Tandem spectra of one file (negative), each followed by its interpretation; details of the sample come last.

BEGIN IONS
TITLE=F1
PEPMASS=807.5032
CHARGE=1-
152.996 3 C3H6O5P-
202.079 2
223.001 2 C6H8O7P-
241.012 7 C6H10O8P-
253.217 13 C16H29O2-
255.233 12 C16H31O2-
391.225 1 C19H36O6P-
553.278 1 C25H46O11P-
807.503 100 C41H76O13P- (precursor)
END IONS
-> Fragments are those of a phosphatidylinositol. Mass fits PI 16:0_16:1, C41H77O13P, as [M-H]-.

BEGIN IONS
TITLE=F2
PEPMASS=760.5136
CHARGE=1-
152.996 16 C3H6O5P-
202.079 6
255.233 39 C16H31O2-
281.249 14 C18H33O2-
391.225 14 C19H36O6P-
409.235 4 C19H38O7P-
417.241 4 C21H38O6P-
673.481 45 C37H70O8P-
674.485 4
760.513 100 C40H75NO10P- (precursor)
END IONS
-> Head-group and chain ions give phosphatidylserine: PS 16:0_18:1, C40H76NO10P, [M-H]-.

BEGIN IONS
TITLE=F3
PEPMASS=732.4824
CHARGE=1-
152.996 18 C3H6O5P-
253.217 15 C16H29O2-
255.233 44 C16H31O2-
391.225 16 C19H36O6P-
645.450 50 C35H66O8P-
732.482 100 C38H71NO10P- (precursor)
END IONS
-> phosphatidylserine; PS 16:0_16:1; C38H72NO10P; [M-H]-.

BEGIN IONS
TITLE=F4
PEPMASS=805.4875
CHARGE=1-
152.996 3 C3H6O5P-
241.012 7 C6H10O8P-
253.218 25 C16H29O2-
805.488 100 C41H74O13P- (precursor)
END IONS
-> Likely formula C41H75O13P ([M-H]-, ion C41H74O13P-). Likely class: Glycerophospholipids.

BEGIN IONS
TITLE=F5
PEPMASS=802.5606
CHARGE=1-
253.217 41 C16H29O2-
281.249 67 C18H33O2-
742.539 100 C41H77NO8P-
743.543 10
END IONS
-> Likely formula C42H80NO8P ([M+HCOO]-, ion C43H81NO10P-). Likely class: Glycerophospholipids.

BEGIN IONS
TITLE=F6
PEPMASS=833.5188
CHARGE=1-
96.970 7 H2O4P-
152.996 8 C3H6O5P-
202.079 5
241.012 11 C6H10O8P-
253.217 21 C16H29O2-
281.249 20 C18H33O2-
833.519 100 C43H78O13P- (precursor)
END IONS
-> Lipid: PI 16:1_18:1 (C43H79O13P, [M-H]-). Double-bond positions are not determined.

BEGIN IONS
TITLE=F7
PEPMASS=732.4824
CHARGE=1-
78.959 10 O3P-
152.996 16 C3H6O5P-
202.079 6
253.217 14 C16H29O2-
255.233 41 C16H31O2-
389.210 4 C19H34O6P-
391.225 14 C19H36O6P-
409.235 4 C19H38O7P-
645.450 47 C35H66O8P-
732.482 100 C38H71NO10P- (precursor)
END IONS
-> Lipid: PS 16:0_16:1 (C38H72NO10P, [M-H]-).

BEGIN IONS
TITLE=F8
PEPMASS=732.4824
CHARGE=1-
78.959 11 O3P-
152.996 18 C3H6O5P-
253.217 15 C16H29O2-
255.233 41 C16H31O2-
391.225 15 C19H36O6P-
645.450 48 C35H66O8P-
732.483 100 C38H71NO10P- (precursor)
END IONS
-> Level 3: PS 16:0_16:1 | C38H72NO10P | [M-H]-.

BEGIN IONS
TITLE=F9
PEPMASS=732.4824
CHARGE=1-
78.959 9 O3P-
152.996 17 C3H6O5P-
202.079 5
253.217 13 C16H29O2-
255.233 40 C16H31O2-
389.209 4 C19H34O6P-
391.225 15 C19H36O6P-
409.236 4 C19H38O7P-
645.450 47 C35H66O8P-
732.482 100 C38H71NO10P- (precursor)
END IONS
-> Head-group and chain ions give phosphatidylserine: PS 16:0_16:1, C38H72NO10P, [M-H]-.

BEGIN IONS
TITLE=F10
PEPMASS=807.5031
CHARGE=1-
96.970 8 H2O4P-
152.996 9 C3H6O5P-
202.079 5
225.186 4 C14H25O2-
241.012 13 C6H10O8P-
253.217 19 C16H29O2-
255.233 21 C16H31O2-
283.264 5 C18H35O2-
807.503 100 C41H76O13P- (precursor)
END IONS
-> Lipid: PI 16:0_16:1 (C41H77O13P, [M-H]-).

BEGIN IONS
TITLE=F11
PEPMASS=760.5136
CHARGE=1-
152.996 17 C3H6O5P-
202.079 5
255.233 40 C16H31O2-
281.249 14 C18H33O2-
391.226 14 C19H36O6P-
409.236 4 C19H38O7P-
417.241 3 C21H38O6P-
673.482 47 C37H70O8P-
674.485 5
760.514 100 C40H75NO10P- (precursor)
END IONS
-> Head-group and chain ions give phosphatidylserine: PS 16:0_18:1, C40H76NO10P, [M-H]-.

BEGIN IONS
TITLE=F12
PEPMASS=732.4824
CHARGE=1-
78.959 10 O3P-
152.996 17 C3H6O5P-
253.217 14 C16H29O2-
255.233 42 C16H31O2-
391.225 15 C19H36O6P-
645.450 47 C35H66O8P-
732.482 100 C38H71NO10P- (precursor)
END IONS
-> Head-group and chain ions give phosphatidylserine: PS 16:0_16:1, C38H72NO10P, [M-H]-. Double-bond positions are not determined.

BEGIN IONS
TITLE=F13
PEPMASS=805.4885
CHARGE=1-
241.012 7 C6H10O8P-
253.217 31 C16H29O2-
281.248 7 C18H33O2-
745.549 11
805.484 100 C41H74O13P- (precursor)
END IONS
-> Likely formula C41H75O13P ([M-H]-, ion C41H74O13P-). Likely class: Glycerophospholipids.

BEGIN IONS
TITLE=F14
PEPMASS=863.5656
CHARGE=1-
95.953 5
96.970 8 H2O4P-
152.996 9 C3H6O5P-
241.012 12 C6H10O8P-
281.249 21 C18H33O2-
283.264 25 C18H35O2-
863.566 100 C45H84O13P- (precursor)
END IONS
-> phosphatidylinositol; PI 18:0_18:1; C45H85O13P; [M-H]-.

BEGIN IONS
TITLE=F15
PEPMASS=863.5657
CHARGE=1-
95.953 5
152.996 3 C3H6O5P-
202.079 2
223.001 2 C6H8O7P-
241.012 7 C6H10O8P-
281.248 15 C18H33O2-
283.264 14 C18H35O2-
419.256 1 C21H40O6P-
581.308 1 C27H50O11P-
863.565 100 C45H84O13P- (precursor)
END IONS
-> phosphatidylinositol; PI 18:0_18:1; C45H85O13P; [M-H]-.

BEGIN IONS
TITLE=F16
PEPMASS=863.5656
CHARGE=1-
241.012 12 C6H10O8P-
281.249 20 C18H33O2-
283.264 23 C18H35O2-
863.566 100 C45H84O13P- (precursor)
END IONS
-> Likely formula C45H85O13P ([M-H]-, ion C45H84O13P-). Likely class: Glycerophospholipids.

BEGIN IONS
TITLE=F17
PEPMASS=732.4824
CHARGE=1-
78.959 10 O3P-
152.996 18 C3H6O5P-
202.079 6
253.217 15 C16H29O2-
255.233 43 C16H31O2-
391.225 15 C19H36O6P-
409.236 5 C19H38O7P-
645.450 48 C35H66O8P-
732.482 100 C38H71NO10P- (precursor)
END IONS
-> Lipid: PS 16:0_16:1 (C38H72NO10P, [M-H]-). Chain lengths come from the fragments; sn-positions and double-bond positions are open.

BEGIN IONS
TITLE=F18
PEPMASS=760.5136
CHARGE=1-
152.996 16 C3H6O5P-
202.079 7
255.233 38 C16H31O2-
281.249 14 C18H33O2-
391.225 14 C19H36O6P-
673.482 43 C37H70O8P-
760.514 100 C40H75NO10P- (precursor)
END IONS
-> PS 16:0_18:1, C40H76NO10P, [M-H]-; phosphatidylserine by its class-specific fragments.

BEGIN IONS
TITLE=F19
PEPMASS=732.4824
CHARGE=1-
78.959 10 O3P-
152.996 18 C3H6O5P-
253.217 15 C16H29O2-
255.233 42 C16H31O2-
391.225 15 C19H36O6P-
645.449 50 C35H66O8P-
732.482 100 C38H71NO10P- (precursor)
END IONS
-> [M-H]- of PS 16:0_16:1, C38H72NO10P (rule-based lipid annotation).

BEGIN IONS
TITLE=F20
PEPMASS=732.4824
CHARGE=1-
78.959 10 O3P-
152.996 18 C3H6O5P-
253.217 14 C16H29O2-
255.233 42 C16H31O2-
391.225 14 C19H36O6P-
645.450 46 C35H66O8P-
732.482 100 C38H71NO10P- (precursor)
END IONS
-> phosphatidylserine; PS 16:0_16:1; C38H72NO10P; [M-H]-.

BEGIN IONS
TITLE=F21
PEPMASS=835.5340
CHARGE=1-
152.996 3 C3H6O5P-
202.079 3
223.001 1 C6H8O7P-
241.012 6 C6H10O8P-
253.217 6 C16H29O2-
255.233 6 C16H31O2-
281.248 7 C18H33O2-
283.264 6 C18H35O2-
835.534 100 C43H80O13P- (precursor)
END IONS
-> phosphatidylinositol; PI 34:1; C43H81O13P; [M-H]-.

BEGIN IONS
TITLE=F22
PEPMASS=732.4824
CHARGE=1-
78.959 9 O3P-
152.996 17 C3H6O5P-
202.079 6
253.217 14 C16H29O2-
255.233 40 C16H31O2-
391.225 14 C19H36O6P-
409.235 4 C19H38O7P-
645.451 46 C35H66O8P-
646.454 4
732.483 100 C38H71NO10P- (precursor)
END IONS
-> [M-H]- of PS 16:0_16:1, C38H72NO10P (rule-based lipid annotation).

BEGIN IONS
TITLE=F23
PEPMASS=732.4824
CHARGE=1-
78.959 9 O3P-
152.996 16 C3H6O5P-
253.217 13 C16H29O2-
255.233 38 C16H31O2-
391.225 13 C19H36O6P-
645.450 46 C35H66O8P-
732.483 100 C38H71NO10P- (precursor)
END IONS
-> Level 3: PS 16:0_16:1 | C38H72NO10P | [M-H]-.

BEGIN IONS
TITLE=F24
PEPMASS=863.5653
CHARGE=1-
95.953 5
96.970 8 H2O4P-
152.996 8 C3H6O5P-
241.012 12 C6H10O8P-
281.249 21 C18H33O2-
283.264 22 C18H35O2-
863.565 100 C45H84O13P- (precursor)
END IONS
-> Level 3: PI 18:0_18:1 | C45H85O13P | [M-H]-.

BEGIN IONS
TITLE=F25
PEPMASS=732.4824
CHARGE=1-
78.959 9 O3P-
152.996 18 C3H6O5P-
202.079 6
253.217 14 C16H29O2-
255.233 40 C16H31O2-
389.210 4 C19H34O6P-
391.225 16 C19H36O6P-
409.236 5 C19H38O7P-
645.450 50 C35H66O8P-
732.483 100 C38H71NO10P- (precursor)
END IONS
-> Lipid: PS 16:0_16:1 (C38H72NO10P, [M-H]-). Double-bond positions are not determined.

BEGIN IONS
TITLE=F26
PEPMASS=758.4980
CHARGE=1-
152.996 17 C3H6O5P-
202.079 5
253.217 40 C16H29O2-
281.249 15 C18H33O2-
389.210 14 C19H34O6P-
417.240 4 C21H38O6P-
671.466 46 C37H68O8P-
758.498 100 C40H73NO10P- (precursor)
END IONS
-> Lipid: PS 16:1_18:1 (C40H74NO10P, [M-H]-).

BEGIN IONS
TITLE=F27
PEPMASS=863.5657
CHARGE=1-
95.953 5
152.996 3 C3H6O5P-
202.079 2
223.001 1 C6H8O7P-
241.012 7 C6H10O8P-
281.248 13 C18H33O2-
283.264 13 C18H35O2-
419.256 1 C21H40O6P-
863.566 100 C45H84O13P- (precursor)
END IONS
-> Fragments are those of a phosphatidylinositol. Mass fits PI 18:0_18:1, C45H85O13P, as [M-H]-. Chain lengths come from the fragments; sn-positions and double-bond positions are open.

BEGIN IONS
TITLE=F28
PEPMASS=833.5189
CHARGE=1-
241.012 7 C6H10O8P-
253.217 12 C16H29O2-
281.248 22 C18H33O2-
282.252 5
772.586 5
773.589 15
833.514 100 C43H78O13P- (precursor)
END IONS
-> Level 3: PI 16:1_18:1 | C43H79O13P | [M-H]-. Chain lengths come from the fragments; sn-positions and double-bond positions are open.

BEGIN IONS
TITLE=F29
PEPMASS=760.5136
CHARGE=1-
152.996 18 C3H6O5P-
255.233 44 C16H31O2-
281.248 16 C18H33O2-
391.225 15 C19H36O6P-
673.482 51 C37H70O8P-
760.513 100 C40H75NO10P- (precursor)
END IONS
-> [M-H]- of PS 16:0_18:1, C40H76NO10P (rule-based lipid annotation).

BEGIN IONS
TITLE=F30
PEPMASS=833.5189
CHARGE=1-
241.012 8 C6H10O8P-
253.217 13 C16H29O2-
281.249 18 C18H33O2-
773.591 7
833.517 100 C43H78O13P- (precursor)
END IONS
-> Likely formula C43H79O13P ([M-H]-, ion C43H78O13P-). Likely class: Glycerophospholipids.

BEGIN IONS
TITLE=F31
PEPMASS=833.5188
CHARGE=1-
96.970 8 H2O4P-
152.996 8 C3H6O5P-
241.012 12 C6H10O8P-
253.217 23 C16H29O2-
281.249 20 C18H33O2-
833.519 100 C43H78O13P- (precursor)
END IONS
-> [M-H]- of PI 16:1_18:1, C43H79O13P (rule-based lipid annotation). Chain lengths come from the fragments; sn-positions and double-bond positions are open.

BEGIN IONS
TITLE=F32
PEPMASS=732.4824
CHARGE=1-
78.959 10 O3P-
152.996 18 C3H6O5P-
202.079 6
253.217 14 C16H29O2-
255.233 42 C16H31O2-
391.225 13 C19H36O6P-
409.236 4 C19H38O7P-
645.450 45 C35H66O8P-
732.482 100 C38H71NO10P- (precursor)
END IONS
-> Fragments are those of a phosphatidylserine. Mass fits PS 16:0_16:1, C38H72NO10P, as [M-H]-.
